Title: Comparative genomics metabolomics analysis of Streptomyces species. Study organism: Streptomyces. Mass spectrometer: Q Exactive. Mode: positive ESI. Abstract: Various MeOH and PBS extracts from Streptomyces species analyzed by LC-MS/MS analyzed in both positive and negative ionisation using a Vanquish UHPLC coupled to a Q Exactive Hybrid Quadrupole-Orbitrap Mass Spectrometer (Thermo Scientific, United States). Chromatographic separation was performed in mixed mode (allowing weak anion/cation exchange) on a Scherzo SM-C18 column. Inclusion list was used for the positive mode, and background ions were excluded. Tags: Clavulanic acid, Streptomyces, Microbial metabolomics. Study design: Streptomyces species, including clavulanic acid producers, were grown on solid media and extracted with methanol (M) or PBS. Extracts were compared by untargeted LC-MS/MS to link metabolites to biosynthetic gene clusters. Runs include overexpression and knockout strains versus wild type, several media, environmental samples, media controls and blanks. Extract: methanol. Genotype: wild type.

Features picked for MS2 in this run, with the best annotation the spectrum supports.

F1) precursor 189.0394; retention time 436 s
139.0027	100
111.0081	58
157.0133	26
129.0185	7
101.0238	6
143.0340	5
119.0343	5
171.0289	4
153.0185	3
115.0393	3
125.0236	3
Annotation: Ion formula C7H9O6+; adduct and structure open.
Possible structures (probability): 2-(methoxycarbonylmethyl)but-2-enedioic acid, COC(=O)CC(=CC(=O)O)C(=O)O as [M+H]+: 8% | 2-hydroxy-2-(2-methoxy-2-oxoethyl)butanedioic acid, COC(=O)CC(O)(CC(=O)O)C(=O)O as [M+H-H2O]+: 5% | 3-(methoxycarbonyl)pent-2-enedioic acid, COC(=O)C(=CC(=O)O)CC(=O)O as [M+H]+: 4% | none of these: 83%

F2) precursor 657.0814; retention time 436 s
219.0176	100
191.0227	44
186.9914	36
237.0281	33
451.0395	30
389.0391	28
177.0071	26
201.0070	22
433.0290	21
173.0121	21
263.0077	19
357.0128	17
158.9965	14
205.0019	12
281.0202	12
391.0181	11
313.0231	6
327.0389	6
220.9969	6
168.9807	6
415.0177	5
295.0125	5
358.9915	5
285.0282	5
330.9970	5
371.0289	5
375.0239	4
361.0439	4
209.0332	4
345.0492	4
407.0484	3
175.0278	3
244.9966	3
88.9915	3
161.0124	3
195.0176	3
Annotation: Unknown.

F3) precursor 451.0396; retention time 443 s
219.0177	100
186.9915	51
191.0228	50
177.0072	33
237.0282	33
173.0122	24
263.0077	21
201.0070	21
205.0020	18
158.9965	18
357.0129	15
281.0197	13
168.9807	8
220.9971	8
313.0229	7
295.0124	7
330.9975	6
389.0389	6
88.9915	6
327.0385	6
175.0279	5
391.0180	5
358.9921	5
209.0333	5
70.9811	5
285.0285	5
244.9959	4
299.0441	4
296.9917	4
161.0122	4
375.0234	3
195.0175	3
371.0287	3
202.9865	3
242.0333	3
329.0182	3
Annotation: Unknown.

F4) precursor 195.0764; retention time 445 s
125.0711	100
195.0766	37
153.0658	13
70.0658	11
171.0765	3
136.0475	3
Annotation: Ion formula C9H11N2O3+; adduct and structure open.

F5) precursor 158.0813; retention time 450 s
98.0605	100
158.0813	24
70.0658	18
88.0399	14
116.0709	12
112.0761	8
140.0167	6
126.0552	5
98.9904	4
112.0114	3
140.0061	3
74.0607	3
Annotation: Fragment formulas: 126.0552 C6H8NO2+, 116.0709 C5H10NO2+, 112.0761 C6H10NO+, 98.0605 C5H8NO+, 88.0399 C3H6NO2+, 70.0658 C4H8N+. Ion formula C7H12NO3+; adduct and structure open.

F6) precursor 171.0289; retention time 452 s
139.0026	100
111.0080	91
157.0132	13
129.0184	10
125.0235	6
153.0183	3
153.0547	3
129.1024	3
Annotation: Peaks explained: 157.0132 C6H5O5+, 111.0080 C5H3O3+. Ion formula C7H7O5+; adduct and structure open.

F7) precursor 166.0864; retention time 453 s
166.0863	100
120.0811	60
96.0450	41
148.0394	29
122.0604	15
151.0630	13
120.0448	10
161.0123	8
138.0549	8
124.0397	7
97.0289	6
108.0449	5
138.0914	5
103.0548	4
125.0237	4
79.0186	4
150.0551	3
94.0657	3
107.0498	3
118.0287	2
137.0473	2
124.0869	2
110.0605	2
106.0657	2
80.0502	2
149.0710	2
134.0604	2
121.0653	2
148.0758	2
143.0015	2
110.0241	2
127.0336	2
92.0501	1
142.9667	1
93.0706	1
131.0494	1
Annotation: Likely formula C9H11NO2 ([M+H]+, ion C9H12NO2+).
Possible structures for C9H11NO2 [M+H]+ (probability): Phenylalanine, NC(Cc1ccccc1)C(=O)O: 27% | none of these: 73%

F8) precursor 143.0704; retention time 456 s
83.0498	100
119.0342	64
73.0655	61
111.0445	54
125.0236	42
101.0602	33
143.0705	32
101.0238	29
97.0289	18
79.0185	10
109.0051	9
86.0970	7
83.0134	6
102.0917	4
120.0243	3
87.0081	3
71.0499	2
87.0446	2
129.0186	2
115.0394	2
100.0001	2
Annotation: Main product ions: 83.0498 C5H7O+, 73.0655 C4H9O+. Ion formula C7H11O3+; adduct and structure open.

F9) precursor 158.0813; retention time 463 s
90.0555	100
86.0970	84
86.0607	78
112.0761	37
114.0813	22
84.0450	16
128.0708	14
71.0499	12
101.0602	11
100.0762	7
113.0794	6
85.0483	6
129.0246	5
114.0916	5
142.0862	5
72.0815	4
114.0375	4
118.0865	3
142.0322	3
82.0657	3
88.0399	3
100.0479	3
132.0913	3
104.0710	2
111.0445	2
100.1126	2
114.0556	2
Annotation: Main product ions: 128.0708 C6H10NO2+, 112.0761 C6H10NO+, 90.0555 C3H8NO2+, 86.0970 C5H12N+, 86.0607 C4H8NO+, 84.0450 C4H6NO+. Likely formula C7H11NO3 ([M+H]+, ion C7H12NO3+).

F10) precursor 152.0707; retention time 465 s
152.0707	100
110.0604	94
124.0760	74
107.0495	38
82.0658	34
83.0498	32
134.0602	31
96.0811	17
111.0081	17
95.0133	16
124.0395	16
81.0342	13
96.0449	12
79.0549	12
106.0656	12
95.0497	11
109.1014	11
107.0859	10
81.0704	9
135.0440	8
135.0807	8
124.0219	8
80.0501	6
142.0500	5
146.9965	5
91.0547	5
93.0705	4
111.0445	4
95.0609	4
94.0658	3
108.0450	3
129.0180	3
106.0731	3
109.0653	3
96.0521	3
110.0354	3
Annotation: Fragment formulas: 124.0760 C7H10NO+, 110.0604 C6H8NO+, 107.0495 C7H7O+, 82.0658 C5H8N+. Ion formula C8H10NO2+; adduct and structure open.

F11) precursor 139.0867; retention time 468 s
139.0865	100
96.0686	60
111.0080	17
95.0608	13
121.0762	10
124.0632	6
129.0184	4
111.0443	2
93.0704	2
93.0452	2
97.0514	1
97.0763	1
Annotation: Ion formula C7H11N2O+; adduct and structure open.

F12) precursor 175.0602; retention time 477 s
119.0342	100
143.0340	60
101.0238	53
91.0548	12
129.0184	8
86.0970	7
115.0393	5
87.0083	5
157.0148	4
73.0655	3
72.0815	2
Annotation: Fragments: 143.0340 C6H7O4+, 129.0184 C5H5O4+, 119.0342 C4H7O4+, 115.0393 C5H7O3+, 101.0238 C4H5O3+, 87.0083 C3H3O3+. Ion formula C7H11O5+; adduct and structure open.
